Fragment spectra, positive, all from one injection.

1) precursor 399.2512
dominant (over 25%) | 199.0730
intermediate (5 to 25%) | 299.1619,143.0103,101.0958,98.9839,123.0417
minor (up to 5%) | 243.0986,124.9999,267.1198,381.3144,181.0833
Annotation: Level 3: C18H39O7P | [M+H]+ | Tri(butoxyethyl)phosphate or isomer | CCCCOCCOP(=O)(OCCOCCCC)OCCOCCCC. Class: Organic phosphoric acids and derivatives. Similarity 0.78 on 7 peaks. RT 349 s.
Assigned peaks: m/z 98.9839 H4O4P+; m/z 101.0958 C6H13O+; m/z 124.9999 C2H6O4P+; m/z 143.0103 C2H8O5P+; m/z 199.0730 C6H16O5P+; m/z 243.0986 C8H20O6P+; m/z 299.1619 C12H28O6P+

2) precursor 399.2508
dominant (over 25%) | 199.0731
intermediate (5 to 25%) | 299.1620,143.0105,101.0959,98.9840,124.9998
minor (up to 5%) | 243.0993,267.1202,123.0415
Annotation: Formula C18H39O7P, ion [M+H]+. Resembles Tri(butoxyethyl)phosphate (CCCCOCCOP(=O)(OCCOCCCC)OCCOCCCC) but not peak for peak; possibly an isomer. (Organic acids and derivatives / Organic phosphoric acids and derivatives). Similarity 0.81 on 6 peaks. RT 390 s.
Assigned peaks: m/z 98.9840 H4O4P+; m/z 101.0959 C6H13O+; m/z 124.9998 C2H6O4P+; m/z 143.0105 C2H8O5P+; m/z 199.0731 C6H16O5P+; m/z 243.0993 C8H20O6P+; m/z 299.1620 C12H28O6P+

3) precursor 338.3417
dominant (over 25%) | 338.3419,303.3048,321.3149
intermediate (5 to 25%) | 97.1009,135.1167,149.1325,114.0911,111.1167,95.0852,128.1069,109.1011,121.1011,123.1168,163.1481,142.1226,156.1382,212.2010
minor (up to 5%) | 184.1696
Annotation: Lipid FA 22:1 amide (C22H43NO, [M+H]+), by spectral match. Belongs to fatty acid amide. RT 844 s.
Assigned peaks: m/z 95.0852 C7H11+; m/z 97.1009 C7H13+; m/z 109.1011 C8H13+; m/z 111.1167 C8H15+; m/z 114.0911 C6H12NO+; m/z 121.1011 C9H13+; m/z 123.1168 C9H15+; m/z 128.1069 C7H14NO+; m/z 135.1167 C10H15+; m/z 142.1226 C8H16NO+; m/z 149.1325 C11H17+; m/z 156.1382 C9H18NO+; m/z 163.1481 C12H19+; m/z 184.1696 C11H22NO+; m/z 212.2010 C13H26NO+; m/z 303.3048 C22H39+; m/z 321.3149 C22H41O+; m/z 338.3419 C22H44NO+ precursor

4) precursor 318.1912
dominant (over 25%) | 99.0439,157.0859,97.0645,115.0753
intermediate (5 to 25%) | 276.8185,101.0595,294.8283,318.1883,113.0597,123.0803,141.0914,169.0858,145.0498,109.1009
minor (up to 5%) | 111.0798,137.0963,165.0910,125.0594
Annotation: Ion C15H28NO6+, likely [M+NH4]+ of C15H24O6; structure open. RT 1079 s.
Assigned peaks: m/z 97.0645 C6H9O+; m/z 99.0439 C5H7O2+; m/z 101.0595 C5H9O2+; m/z 109.1009 C8H13+; m/z 111.0798 C7H11O+; m/z 113.0597 C6H9O2+; m/z 115.0753 C6H11O2+; m/z 123.0803 C8H11O+; m/z 125.0594 C7H9O2+; m/z 137.0963 C9H13O+; m/z 141.0914 C8H13O2+; m/z 145.0498 C6H9O4+; m/z 157.0859 C8H13O3+; m/z 165.0910 C10H13O2+; m/z 169.0858 C9H13O3+; m/z 318.1883 C15H28NO6+ precursor

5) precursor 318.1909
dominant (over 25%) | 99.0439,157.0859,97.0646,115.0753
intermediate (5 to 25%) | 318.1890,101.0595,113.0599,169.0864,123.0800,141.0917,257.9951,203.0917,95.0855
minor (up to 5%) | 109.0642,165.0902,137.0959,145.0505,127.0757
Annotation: Ion C15H28NO6+, likely [M+NH4]+ of C15H24O6; structure open. RT 1244 s.
Assigned peaks: m/z 95.0855 C7H11+; m/z 97.0646 C6H9O+; m/z 99.0439 C5H7O2+; m/z 101.0595 C5H9O2+; m/z 109.0642 C7H9O+; m/z 113.0599 C6H9O2+; m/z 115.0753 C6H11O2+; m/z 123.0800 C8H11O+; m/z 127.0757 C7H11O2+; m/z 137.0959 C9H13O+; m/z 141.0917 C8H13O2+; m/z 157.0859 C8H13O3+; m/z 165.0902 C10H13O2+; m/z 169.0864 C9H13O3+; m/z 203.0917 C9H15O5+; m/z 318.1890 C15H28NO6+ precursor

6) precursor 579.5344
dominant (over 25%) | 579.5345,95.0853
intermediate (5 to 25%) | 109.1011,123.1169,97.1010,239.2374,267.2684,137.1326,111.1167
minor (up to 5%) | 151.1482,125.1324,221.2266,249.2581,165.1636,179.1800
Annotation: Ion formula C37H71O4+; adduct and structure open. Class: Glycerolipids. RT 1461 s.
Assigned peaks: m/z 95.0853 C7H11+; m/z 97.1010 C7H13+; m/z 109.1011 C8H13+; m/z 111.1167 C8H15+; m/z 123.1169 C9H15+; m/z 125.1324 C9H17+; m/z 137.1326 C10H17+; m/z 151.1482 C11H19+; m/z 165.1636 C12H21+; m/z 179.1800 C13H23+; m/z 221.2266 C16H29+; m/z 239.2374 C16H31O+; m/z 249.2581 C18H33+; m/z 267.2684 C18H35O+; m/z 579.5345 C37H71O4+ precursor

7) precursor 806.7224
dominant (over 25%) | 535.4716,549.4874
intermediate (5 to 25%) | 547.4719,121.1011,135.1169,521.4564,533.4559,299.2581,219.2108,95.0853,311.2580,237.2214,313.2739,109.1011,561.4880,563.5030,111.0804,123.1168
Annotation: Lipid: TG 47:2 (C50H92O6, [M+NH4]+). RT 1628 s.
Assigned peaks: m/z 95.0853 C7H11+; m/z 109.1011 C8H13+; m/z 111.0804 C7H11O+; m/z 121.1011 C9H13+; m/z 123.1168 C9H15+; m/z 135.1169 C10H15+; m/z 219.2108 C16H27+; m/z 237.2214 C16H29O+; m/z 299.2581 C18H35O3+; m/z 311.2580 C19H35O3+; m/z 313.2739 C19H37O3+; m/z 521.4564 C33H61O4+; m/z 533.4559 C34H61O4+; m/z 535.4716 C34H63O4+; m/z 547.4719 C35H63O4+; m/z 549.4874 C35H65O4+; m/z 561.4880 C36H65O4+; m/z 563.5030 C36H67O4+

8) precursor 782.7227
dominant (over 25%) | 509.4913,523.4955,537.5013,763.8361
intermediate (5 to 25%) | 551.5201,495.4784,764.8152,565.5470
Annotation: Ion formula C48H96NO6+; adduct and structure open. RT 1647 s.
Assigned peaks: m/z 495.4784 C32H63O3+; m/z 509.4913 C33H65O3+

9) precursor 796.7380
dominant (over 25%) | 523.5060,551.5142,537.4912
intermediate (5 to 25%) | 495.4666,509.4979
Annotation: Ion formula probably C49H98NO6+. RT 1668 s.
Assigned peaks: m/z 523.5060 C34H67O3+

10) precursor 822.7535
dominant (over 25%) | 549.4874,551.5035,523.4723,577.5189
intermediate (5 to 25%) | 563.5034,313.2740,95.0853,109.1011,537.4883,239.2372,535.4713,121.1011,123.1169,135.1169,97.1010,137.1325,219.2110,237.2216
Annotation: Lipid: TG 48:1 (C51H96O6, [M+NH4]+). RT 1668 s.
Assigned peaks: m/z 95.0853 C7H11+; m/z 97.1010 C7H13+; m/z 109.1011 C8H13+; m/z 121.1011 C9H13+; m/z 123.1169 C9H15+; m/z 135.1169 C10H15+; m/z 137.1325 C10H17+; m/z 219.2110 C16H27+; m/z 237.2216 C16H29O+; m/z 239.2372 C16H31O+; m/z 313.2740 C19H37O3+; m/z 523.4723 C33H63O4+; m/z 535.4713 C34H63O4+; m/z 537.4883 C34H65O4+; m/z 549.4874 C35H65O4+; m/z 551.5035 C35H67O4+; m/z 563.5034 C36H67O4+; m/z 577.5189 C37H69O4+

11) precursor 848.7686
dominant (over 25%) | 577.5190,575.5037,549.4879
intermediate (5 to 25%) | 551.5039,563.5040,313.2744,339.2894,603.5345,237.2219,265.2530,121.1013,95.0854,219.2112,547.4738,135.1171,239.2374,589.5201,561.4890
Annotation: [M+NH4]+ of TG 50:2, C53H98O6 (rule-based lipid annotation). RT 1673 s.
Assigned peaks: m/z 95.0854 C7H11+; m/z 121.1013 C9H13+; m/z 135.1171 C10H15+; m/z 219.2112 C16H27+; m/z 237.2219 C16H29O+; m/z 239.2374 C16H31O+; m/z 265.2530 C18H33O+; m/z 313.2744 C19H37O3+; m/z 339.2894 C21H39O3+; m/z 547.4738 C35H63O4+; m/z 549.4879 C35H65O4+; m/z 551.5039 C35H67O4+; m/z 561.4890 C36H65O4+; m/z 563.5040 C36H67O4+; m/z 575.5037 C37H67O4+; m/z 577.5190 C37H69O4+; m/z 589.5201 C38H69O4+; m/z 603.5345 C39H71O4+

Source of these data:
Mass spectrometer: LTQ Velos ETD
Run type: blank
Method: LC-MS/MS lipidomics positive mode
Study: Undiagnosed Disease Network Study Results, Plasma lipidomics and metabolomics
